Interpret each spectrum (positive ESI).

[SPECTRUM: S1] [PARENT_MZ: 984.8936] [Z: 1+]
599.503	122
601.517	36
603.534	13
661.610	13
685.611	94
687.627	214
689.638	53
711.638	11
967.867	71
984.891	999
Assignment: Ion formula C63H118NO6+; adduct and structure open. Confidence 1.00. RT 675 s.
Assigned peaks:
m/z 599.503 C39H67O4+
m/z 601.517 C39H69O4+
m/z 603.534 C39H71O4+
m/z 661.610 C43H81O4+
m/z 685.611 C45H81O4+
m/z 687.627 C45H83O4+
m/z 689.638 C44H83NO4+•
m/z 967.867 C63H115O6+ (loss of NH3)
m/z 984.891 C63H118NO6+ precursor

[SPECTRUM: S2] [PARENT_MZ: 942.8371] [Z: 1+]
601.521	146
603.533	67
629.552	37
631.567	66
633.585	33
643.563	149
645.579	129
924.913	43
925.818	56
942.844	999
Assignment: C60H112NO6+; most likely C60H108O6 as [M+NH4]+. No structure assigned. Confidence 0.96. RT 654 s.
Assigned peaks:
m/z 601.521 C39H69O4+
m/z 603.533 C39H71O4+
m/z 629.552 C41H73O4+
m/z 631.567 C41H75O4+
m/z 633.585 C41H77O4+
m/z 643.563 C42H75O4+
m/z 645.579 C42H77O4+
m/z 925.818 C60H109O6+ (loss of NH3)
m/z 942.844 C60H112NO6+ precursor

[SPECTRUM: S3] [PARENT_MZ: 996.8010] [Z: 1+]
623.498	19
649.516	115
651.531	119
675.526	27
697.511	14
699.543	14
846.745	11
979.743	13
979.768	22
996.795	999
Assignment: Ion formula C65H106NO6+; adduct and structure open. Likely class: Glycerolipids. Confidence 0.99. RT 611 s.
Assigned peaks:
m/z 649.516 C43H69O4+
m/z 651.531 C43H71O4+
m/z 675.526 C44H69NO4+•
m/z 697.511 C46H67NO4+•
m/z 699.543 C43H73NO6+•
m/z 846.745 C60H96NO+
m/z 996.795 C65H106NO6+ precursor

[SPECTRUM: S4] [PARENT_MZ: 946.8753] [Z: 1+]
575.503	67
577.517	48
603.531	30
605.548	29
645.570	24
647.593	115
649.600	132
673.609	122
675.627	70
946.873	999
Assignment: The ion is best explained as C60H116NO6+. RT 677 s.
Assigned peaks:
m/z 575.503 C37H67O4+
m/z 577.517 C37H69O4+
m/z 605.548 C39H73O4+
m/z 645.570 C41H75NO4+•
m/z 673.609 C44H81O4+
m/z 675.627 C44H83O4+
m/z 946.873 C60H116NO6+ precursor

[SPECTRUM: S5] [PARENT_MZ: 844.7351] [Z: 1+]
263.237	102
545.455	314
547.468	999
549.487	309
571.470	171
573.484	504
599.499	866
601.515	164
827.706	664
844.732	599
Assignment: Level 4: C53H98NO6+. RT 599 s.
Assigned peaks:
m/z 263.237 C18H31O+
m/z 545.455 C35H61O4+
m/z 549.487 C35H65O4+
m/z 571.470 C37H63O4+
m/z 573.484 C37H65O4+
m/z 844.732 C53H98NO6+ precursor

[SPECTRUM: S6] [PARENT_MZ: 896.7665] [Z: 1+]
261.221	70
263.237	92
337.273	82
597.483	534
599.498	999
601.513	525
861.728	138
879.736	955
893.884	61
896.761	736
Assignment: Precursor ion composition C57H102NO6+; no structure assigned. RT 605 s.
Assigned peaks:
m/z 261.221 C18H29O+
m/z 263.237 C18H31O+
m/z 337.273 C21H37O3+
m/z 896.761 C57H102NO6+ precursor

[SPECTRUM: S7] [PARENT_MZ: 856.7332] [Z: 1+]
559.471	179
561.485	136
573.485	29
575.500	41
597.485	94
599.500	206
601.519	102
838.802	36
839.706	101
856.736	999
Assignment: Ion formula C54H98NO6+; adduct and structure open. Likely class: Glycerolipids. Confidence 1.00. RT 600 s.
Assigned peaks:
m/z 559.471 C36H63O4+
m/z 561.485 C36H65O4+
m/z 573.485 C37H65O4+
m/z 597.485 C39H65O4+
m/z 599.500 C39H67O4+
m/z 601.519 C39H69O4+
m/z 856.736 C54H98NO6+ precursor

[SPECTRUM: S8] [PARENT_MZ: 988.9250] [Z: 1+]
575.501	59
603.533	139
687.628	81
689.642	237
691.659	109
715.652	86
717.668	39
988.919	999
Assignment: The ion is best explained as C63H122NO6+. RT 703 s.
Assigned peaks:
m/z 575.501 C37H67O4+
m/z 603.533 C39H71O4+
m/z 687.628 C45H83O4+
m/z 689.642 C45H85O4+
m/z 691.659 C45H87O4+
m/z 715.652 C46H85NO4+•
m/z 717.668 C46H87NO4+•
m/z 988.919 C63H122NO6+ precursor

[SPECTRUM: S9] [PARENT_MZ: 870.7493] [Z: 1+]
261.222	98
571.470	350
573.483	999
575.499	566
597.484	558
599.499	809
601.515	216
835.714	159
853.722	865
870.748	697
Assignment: The ion is best explained as C55H100NO6+. RT 603 s.
Assigned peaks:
m/z 261.222 C18H29O+
m/z 571.470 C37H63O4+
m/z 835.714 C55H95O5+ (loss of H2O + NH3)
m/z 870.748 C55H100NO6+ precursor

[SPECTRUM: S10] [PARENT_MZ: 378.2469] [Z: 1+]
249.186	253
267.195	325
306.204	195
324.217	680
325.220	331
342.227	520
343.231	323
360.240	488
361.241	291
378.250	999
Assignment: C18H36NO7+; most likely C18H35NO7 as [M+H]+. No structure assigned. Confidence 0.85. RT 673 s.
Assigned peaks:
m/z 249.186 C16H25O2+
m/z 267.195 C16H27O3+
m/z 324.217 C18H30NO4+ (loss of 3 H2O)
m/z 342.227 C18H32NO5+ (loss of 2 H2O)
m/z 360.240 C18H34NO6+ (loss of H2O)
m/z 378.250 C18H36NO7+ precursor

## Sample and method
Source: Homo sapiens
Treatment: aromatase inhibitor therapy
Clinical group: stopped therapy within 6 months due to arthralgia
Method: positive mode
Material: serum
Time: 3 months
Dataset: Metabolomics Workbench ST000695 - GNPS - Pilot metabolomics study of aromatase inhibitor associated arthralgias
